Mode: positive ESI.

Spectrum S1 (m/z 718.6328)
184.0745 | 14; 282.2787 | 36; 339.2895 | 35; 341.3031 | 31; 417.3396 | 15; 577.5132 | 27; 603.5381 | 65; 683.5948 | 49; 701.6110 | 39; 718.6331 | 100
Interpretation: Composition C45H84NO5+; not identified further. RT = 527 s.
Fragment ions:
282.2787 C18H36NO+
339.2895 C21H39O3+
683.5948 C45H79O4+ (loss of H2O + NH3)
701.6110 C45H81O5+ (loss of NH3)
718.6331 precursor

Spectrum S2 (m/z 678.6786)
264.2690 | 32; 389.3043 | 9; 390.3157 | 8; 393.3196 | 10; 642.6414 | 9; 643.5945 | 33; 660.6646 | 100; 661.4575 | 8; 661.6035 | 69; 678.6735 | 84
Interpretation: Lipid: Cer 18:1;O2/26:0 (C44H87NO3, [M+H]+). Double-bond positions are not determined. RT = 529 s.
Fragment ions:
264.2690 C18H34N+
660.6646 C44H86NO2+ (loss of H2O)
678.6735 precursor

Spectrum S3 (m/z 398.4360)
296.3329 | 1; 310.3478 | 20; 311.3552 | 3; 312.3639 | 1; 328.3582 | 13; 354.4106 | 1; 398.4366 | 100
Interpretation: Composition C26H56NO+; not identified further. RT = 536 s.
Fragment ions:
310.3478 C21H44N+ (loss of C5H12O)
312.3639 C21H46N+ (loss of C5H10O)
328.3582 C21H46NO+ (loss of C5H10)
354.4106 C24H52N+ (loss of C2H4O)
398.4366 precursor

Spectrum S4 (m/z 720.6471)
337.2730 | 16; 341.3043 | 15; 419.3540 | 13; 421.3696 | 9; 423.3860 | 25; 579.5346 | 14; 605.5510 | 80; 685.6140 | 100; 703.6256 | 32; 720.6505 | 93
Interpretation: Level 3: DG 42:3 | C45H82O5 | [M+NH4]+. RT = 542 s.
Fragment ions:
337.2730 C21H37O3+
341.3043 C21H41O3+
419.3540 C27H47O3+
421.3696 C27H49O3+
579.5346 C37H71O4+
605.5510 C39H73O4+
685.6140 C45H81O4+ (loss of H2O + NH3)
703.6256 C45H83O5+ (loss of NH3)
720.6505 precursor

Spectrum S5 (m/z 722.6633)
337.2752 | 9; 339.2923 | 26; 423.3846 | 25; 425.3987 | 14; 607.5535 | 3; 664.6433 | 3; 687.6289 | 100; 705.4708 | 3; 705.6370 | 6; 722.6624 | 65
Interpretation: Composition C45H88NO5+; not identified further. RT = 560 s.
Fragment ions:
337.2752 C21H37O3+
339.2923 C24H37N+•
423.3846 C27H51O3+
425.3987 C27H53O3+
687.6289 C45H83O4+ (loss of H2O + NH3)
705.6370 C45H85O5+ (loss of NH3)
722.6624 precursor

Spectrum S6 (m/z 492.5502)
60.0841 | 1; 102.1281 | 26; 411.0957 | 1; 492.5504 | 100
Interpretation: Composition C34H70N+; not identified further. RT = 565 s.
Fragment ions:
102.1281 C6H16N+
492.5504 precursor

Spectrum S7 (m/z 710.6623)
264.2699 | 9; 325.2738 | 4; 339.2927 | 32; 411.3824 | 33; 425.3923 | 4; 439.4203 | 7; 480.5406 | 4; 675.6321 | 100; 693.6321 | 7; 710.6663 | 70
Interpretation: Composition C44H88NO5+; not identified further. Class: Glycerolipids. RT = 571 s.
Fragment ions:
264.2699 C18H34N+
339.2927 C24H37N+•
411.3824 C26H51O3+
675.6321 C44H83O4+ (loss of H2O + NH3)
710.6663 precursor

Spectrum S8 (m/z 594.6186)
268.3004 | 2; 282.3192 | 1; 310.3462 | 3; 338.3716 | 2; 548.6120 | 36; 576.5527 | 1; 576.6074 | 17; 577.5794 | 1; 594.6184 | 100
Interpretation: Likely formula C39H79NO2 ([M+H]+, ion C39H80NO2+). RT = 587 s.
Fragment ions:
268.3004 C18H38N+
310.3462 C21H44N+
548.6120 C38H78N+ (loss of CH2O2)
576.6074 C39H78NO+ (loss of H2O)
594.6184 precursor

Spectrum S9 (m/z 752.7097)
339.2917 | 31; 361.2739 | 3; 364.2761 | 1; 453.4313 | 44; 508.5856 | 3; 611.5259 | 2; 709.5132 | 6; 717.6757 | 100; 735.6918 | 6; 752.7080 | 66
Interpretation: Level 4: C47H94NO5+. RT = 598 s.
Fragment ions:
339.2917 C24H37N+•
453.4313 C29H57O3+
717.6757 C47H89O4+ (loss of H2O + NH3)
752.7080 precursor

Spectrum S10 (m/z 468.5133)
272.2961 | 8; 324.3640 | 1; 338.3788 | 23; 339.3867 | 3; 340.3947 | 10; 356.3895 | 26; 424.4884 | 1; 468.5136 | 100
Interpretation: Likely formula C31H66NO ([M]+, ion C31H66NO+). RT = 600 s.
Fragment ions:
272.2961 C17H38NO+
338.3788 C23H48N+
340.3947 C23H50N+
356.3895 C23H50NO+
424.4884 C29H62N+ (loss of C2H4O)
468.5136 precursor

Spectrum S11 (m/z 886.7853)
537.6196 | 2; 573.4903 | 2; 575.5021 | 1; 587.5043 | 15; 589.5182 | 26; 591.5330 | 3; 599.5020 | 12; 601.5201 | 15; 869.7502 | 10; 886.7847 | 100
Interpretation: Composition C56H104NO6+; not identified further. Class: Glycerolipids. RT = 622 s.
Fragment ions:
573.4903 C37H65O4+
575.5021 C37H67O4+
587.5043 C38H67O4+
589.5182 C38H69O4+
591.5330 C38H71O4+
599.5020 C39H67O4+
601.5201 C39H69O4+
886.7847 precursor

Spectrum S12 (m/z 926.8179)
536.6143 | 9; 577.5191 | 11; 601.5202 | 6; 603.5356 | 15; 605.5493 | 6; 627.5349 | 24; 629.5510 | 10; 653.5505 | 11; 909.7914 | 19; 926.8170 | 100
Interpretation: Composition C59H108NO6+; not identified further. RT = 632 s.
Fragment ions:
536.6143 C37H78N+
577.5191 C37H69O4+
601.5202 C39H69O4+
603.5356 C39H71O4+
605.5493 C39H73O4+
627.5349 C41H71O4+
629.5510 C41H73O4+
653.5505 C43H73O4+
909.7914 C59H105O6+ (loss of NH3)
926.8170 precursor

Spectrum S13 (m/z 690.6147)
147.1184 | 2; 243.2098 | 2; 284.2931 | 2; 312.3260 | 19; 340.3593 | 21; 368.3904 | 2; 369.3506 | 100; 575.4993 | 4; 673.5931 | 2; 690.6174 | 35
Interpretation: Composition C47H80NO2+; not identified further. Class: Steroids and steroid derivatives. RT = 636 s.
Fragment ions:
312.3260 C20H42NO+
340.3593 C22H46NO+
369.3506 C27H45+
690.6174 precursor

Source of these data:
Source: Mus musculus
Sample: time: 16 weeks of age; treatment: high-fat diet plus streptozotocin; strain: C57BL/6; material: dorsal root ganglia
Data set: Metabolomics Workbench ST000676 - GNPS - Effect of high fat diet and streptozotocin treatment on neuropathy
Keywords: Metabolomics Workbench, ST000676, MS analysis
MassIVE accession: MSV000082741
